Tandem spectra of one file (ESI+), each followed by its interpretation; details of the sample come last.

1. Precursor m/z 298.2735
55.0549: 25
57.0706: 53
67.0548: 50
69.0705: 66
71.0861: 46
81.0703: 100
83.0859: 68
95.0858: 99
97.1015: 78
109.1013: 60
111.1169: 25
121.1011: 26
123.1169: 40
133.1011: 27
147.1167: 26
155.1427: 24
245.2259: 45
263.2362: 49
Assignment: Ion formula C18H36NO2+; adduct and structure open. Confidence 1.00. RT 5.6 min.
Assigned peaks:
  263.2362 C18H31O+
  245.2259 C18H29+
  155.1427 C10H19O+
  147.1167 C11H15+
  133.1011 C10H13+
  123.1169 C9H15+
  121.1011 C9H13+
  111.1169 C8H15+
  109.1013 C8H13+
  97.1015 C7H13+
  95.0858 C7H11+
  83.0859 C6H11+
  81.0703 C6H9+
  71.0861 C5H11+
  69.0705 C5H9+
  67.0548 C5H7+
  57.0706 C4H9+
  55.0549 C4H7+

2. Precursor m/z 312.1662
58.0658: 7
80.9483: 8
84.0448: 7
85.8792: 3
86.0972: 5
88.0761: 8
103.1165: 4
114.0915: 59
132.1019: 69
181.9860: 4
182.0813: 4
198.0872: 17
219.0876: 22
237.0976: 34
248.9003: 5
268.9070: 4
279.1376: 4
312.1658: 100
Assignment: C13H21N5O4, [M+H]+: Xanthinol or an isomer (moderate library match). CN(CCO)CC(O)Cn1cnc2c1c(=O)n(C)c(=O)n2C. (Organoheterocyclic compounds > Imidazopyrimidines). RT 0.5 min.
Assigned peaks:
  312.1658 precursor
  237.0976 C10H13N4O3+
  219.0876 C10H11N4O2+
  198.0872 C8H12N3O3+
  132.1019 C6H14NO2+
  114.0915 C6H12NO+
  88.0761 C4H10NO+
  86.0972 C5H12N+
  84.0448 C4H6NO+
  58.0658 C3H8N+

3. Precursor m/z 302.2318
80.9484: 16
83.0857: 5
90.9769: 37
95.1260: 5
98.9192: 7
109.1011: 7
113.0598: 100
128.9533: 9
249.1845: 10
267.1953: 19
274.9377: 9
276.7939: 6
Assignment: Ion C16H32NO4+, likely [M+NH4]+ of C16H28O4; structure open. Confidence 0.92. RT 4.3 min.
Assigned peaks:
  267.1953 C16H27O3+
  249.1845 C16H25O2+
  113.0598 C6H9O2+
  109.1011 C8H13+
  83.0857 C6H11+

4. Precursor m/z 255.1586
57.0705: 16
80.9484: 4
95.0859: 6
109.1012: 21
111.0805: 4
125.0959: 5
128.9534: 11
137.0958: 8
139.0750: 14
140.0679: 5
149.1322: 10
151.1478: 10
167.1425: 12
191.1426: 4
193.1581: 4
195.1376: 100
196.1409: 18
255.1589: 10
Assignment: Ion formula C14H23O4+; adduct and structure open. Confidence 0.99. RT 4.2 min.
Assigned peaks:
  255.1589 precursor
  195.1376 C12H19O2+
  191.1426 C13H19O+
  167.1425 C11H19O+
  151.1478 C11H19+
  149.1322 C11H17+
  139.0750 C8H11O2+
  137.0958 C9H13O+
  125.0959 C8H13O+
  111.0805 C7H11O+
  109.1012 C8H13+
  95.0859 C7H11+
  57.0705 C4H9+

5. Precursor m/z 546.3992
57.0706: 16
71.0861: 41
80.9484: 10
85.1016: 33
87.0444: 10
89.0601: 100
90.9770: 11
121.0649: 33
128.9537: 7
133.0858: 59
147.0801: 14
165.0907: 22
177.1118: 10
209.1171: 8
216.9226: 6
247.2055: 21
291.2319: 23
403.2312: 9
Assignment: Ion C29H56NO8+, likely [M+NH4]+ of C29H52O8; structure open. Likely class: Phenol ethers. Confidence 0.97. RT 5.8 min.
Assigned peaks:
  291.2319 C19H31O2+
  247.2055 C17H27O+
  209.1171 C12H17O3+
  165.0907 C10H13O2+
  147.0801 C10H11O+
  121.0649 C8H9O+
  87.0444 C4H7O2+
  85.1016 C6H13+
  71.0861 C5H11+
  57.0706 C4H9+
Ranked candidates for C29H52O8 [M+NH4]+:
  CCCCCCCCCc1ccc(OCCOCCOCCOCCOCCOCCOCCO)cc1 0.49
  CCCCCCC(C)(C)c1ccc(OCCOCCOCCOCCOCCOCCOCCO)cc1 0.06
  CCC(C)CCC(CC)c1ccc(OCCOCCOCCOCCOCCOCCOCCO)cc1 0.05
  CC(C)CCCCCCc1ccc(OCCOCCOCCOCCOCCOCCOCCO)cc1 0.03
  something else 0.37

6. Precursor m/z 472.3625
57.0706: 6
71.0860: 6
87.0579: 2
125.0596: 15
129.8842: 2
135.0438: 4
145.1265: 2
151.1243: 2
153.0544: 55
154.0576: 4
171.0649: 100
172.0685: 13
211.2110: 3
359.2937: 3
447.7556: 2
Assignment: Ion C26H50NO6+, likely [M+NH4]+ of C26H46O6; structure open. Confidence 0.92. RT 7.4 min.
Assigned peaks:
  171.0649 C8H11O4+
  153.0544 C8H9O3+
  125.0596 C7H9O2+
  71.0860 C5H11+
  57.0706 C4H9+

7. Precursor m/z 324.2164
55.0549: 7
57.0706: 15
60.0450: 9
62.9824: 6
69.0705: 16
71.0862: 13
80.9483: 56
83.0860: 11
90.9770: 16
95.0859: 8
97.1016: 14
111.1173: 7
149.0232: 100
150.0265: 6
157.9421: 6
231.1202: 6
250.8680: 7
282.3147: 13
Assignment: Ion C18H30NO4+, likely [M+NH4]+ of C18H26O4; structure open. Likely class: Benzene and substituted derivatives. Confidence 0.94. RT 5.7 min.
Assigned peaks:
  149.0232 C8H5O3+
  111.1173 C8H15+
  97.1016 C7H13+
  95.0859 C7H11+
  83.0860 C6H11+
  71.0862 C5H11+
  69.0705 C5H9+
  57.0706 C4H9+
  55.0549 C4H7+
Ranked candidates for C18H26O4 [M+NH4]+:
  Dipentyl phthalate, CCCCCOC(=O)c1ccccc1C(=O)OCCCCC 0.14
  Monoisodecyl phthalate, CC(C)CCCCCCCOC(=O)c1ccccc1C(=O)O 0.03
  something else 0.83

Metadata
Source: Homo sapiens
MS platform: Q Exactive
Material: blood plasma
Title: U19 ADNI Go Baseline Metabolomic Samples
